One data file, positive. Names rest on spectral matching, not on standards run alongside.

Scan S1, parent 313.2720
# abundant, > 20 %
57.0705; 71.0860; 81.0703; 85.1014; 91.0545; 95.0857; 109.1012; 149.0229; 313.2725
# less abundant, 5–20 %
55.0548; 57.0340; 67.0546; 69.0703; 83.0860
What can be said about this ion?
The ion is C19H37O3+. (p = 1.00). Eluted at 685 s.
Peak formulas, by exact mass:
55.0548 C4H7+
57.0340 C3H5O+
57.0705 C4H9+
67.0546 C5H7+
69.0703 C5H9+
71.0860 C5H11+
81.0703 C6H9+
83.0860 C6H11+
85.1014 C6H13+
91.0545 C7H7+
95.0857 C7H11+
109.1012 C8H13+
313.2725 C19H37O3+ (precursor)

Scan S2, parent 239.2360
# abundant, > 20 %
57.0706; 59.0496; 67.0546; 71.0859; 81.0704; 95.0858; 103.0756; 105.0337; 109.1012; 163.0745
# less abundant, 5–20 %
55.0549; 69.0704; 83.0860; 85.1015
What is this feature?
The ion is C16H31O+. Class: Fatty Acyls. (p = 1.00). Eluted at 685 s.
Peak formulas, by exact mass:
55.0549 C4H7+
57.0706 C4H9+
59.0496 C3H7O+
67.0546 C5H7+
69.0704 C5H9+
71.0859 C5H11+
81.0704 C6H9+
83.0860 C6H11+
85.1015 C6H13+
95.0858 C7H11+
109.1012 C8H13+

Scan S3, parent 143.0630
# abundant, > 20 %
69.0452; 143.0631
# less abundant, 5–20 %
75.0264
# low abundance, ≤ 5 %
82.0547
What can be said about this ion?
C6H11N2S+; most likely C6H10N2S as [M+H]+. No structure assigned. (p = 0.91). Eluted at 704 s.
Peak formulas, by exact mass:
69.0452 C3H5N2+ (C3H6S lost)
75.0264 C3H7S+ (C3H4N2 lost)
143.0631 C6H11N2S+ (precursor)

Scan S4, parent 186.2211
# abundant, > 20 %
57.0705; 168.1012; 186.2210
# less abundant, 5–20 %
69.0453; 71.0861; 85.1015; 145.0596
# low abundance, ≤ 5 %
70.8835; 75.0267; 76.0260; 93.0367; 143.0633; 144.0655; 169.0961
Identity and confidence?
The ion is C12H28N+. Class: Organonitrogen compounds. (p = 1.00). Eluted at 706 s.
Peak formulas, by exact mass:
57.0705 C4H9+
71.0861 C5H11+
85.1015 C6H13+
186.2210 C12H28N+ (precursor)

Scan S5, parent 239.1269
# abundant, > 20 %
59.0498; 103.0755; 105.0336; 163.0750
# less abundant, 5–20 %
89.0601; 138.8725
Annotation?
C13H19O4+; most likely C13H18O4 as [M+H]+. No structure assigned. (p = 0.99). Eluted at 723 s.
Chance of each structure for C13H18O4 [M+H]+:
2-[2-(2-methoxyethoxy)ethoxy]-1-phenylethanone, COCCOCCOCC(=O)c1ccccc1 14%
1-(2-hydroxypropoxy)propan-2-yl benzoate, CC(O)COCC(C)OC(=O)c1ccccc1 9%
none of these 77%
Peak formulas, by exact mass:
59.0498 C3H7O+
89.0601 C4H9O2+
103.0755 C5H11O2+
105.0336 C7H5O+
163.0750 C10H11O2+ (C3H8O2 lost)

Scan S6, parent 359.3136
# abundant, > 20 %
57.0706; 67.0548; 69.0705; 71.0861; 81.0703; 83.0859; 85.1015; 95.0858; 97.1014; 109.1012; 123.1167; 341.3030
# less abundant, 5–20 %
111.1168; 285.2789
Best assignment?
C21H42O4, seen as [M+H]+: MG 18:0. The spectrum gives chain length, not branching or attachment site. Compound class: monoacylglycerol. Eluted at 730 s.
Peak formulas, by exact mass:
57.0706 C4H9+
67.0548 C5H7+
69.0705 C5H9+
71.0861 C5H11+
81.0703 C6H9+
83.0859 C6H11+
85.1015 C6H13+
95.0858 C7H11+
97.1014 C7H13+
109.1012 C8H13+
111.1168 C8H15+
123.1167 C9H15+
285.2789 C18H37O2+ (C3H6O2 lost)
341.3030 C21H41O3+ (H2O lost)

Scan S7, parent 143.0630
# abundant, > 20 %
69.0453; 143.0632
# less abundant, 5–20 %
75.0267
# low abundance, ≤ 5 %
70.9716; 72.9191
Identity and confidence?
C6H11N2S+; most likely C6H10N2S as [M+H]+. No structure assigned. (p = 0.93). Eluted at 737 s.
Peak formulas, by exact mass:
69.0453 C3H5N2+ (C3H6S lost)
75.0267 C3H7S+ (C3H4N2 lost)
143.0632 C6H11N2S+ (precursor)

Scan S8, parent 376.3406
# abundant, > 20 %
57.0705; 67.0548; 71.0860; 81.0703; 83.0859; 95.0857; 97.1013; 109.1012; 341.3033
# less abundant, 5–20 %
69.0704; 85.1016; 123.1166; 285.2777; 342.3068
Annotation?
C21H42O4, seen as [M+NH4]+: MG 18:0. Branching and the place of the chain on the backbone are not determined. Belongs to monoacylglycerol. Eluted at 742 s.
Peak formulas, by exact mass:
71.0860 C5H11+
81.0703 C6H9+
83.0859 C6H11+
85.1016 C6H13+
95.0857 C7H11+
97.1013 C7H13+
109.1012 C8H13+
123.1166 C9H15+
285.2777 C18H37O2+ (C3H9NO2 lost)
341.3033 C21H41O3+ (H2O + NH3 lost)

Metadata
Organisms in the study include: Bacteria, Fungi
MS platform: Q Exactive Plus
Sample: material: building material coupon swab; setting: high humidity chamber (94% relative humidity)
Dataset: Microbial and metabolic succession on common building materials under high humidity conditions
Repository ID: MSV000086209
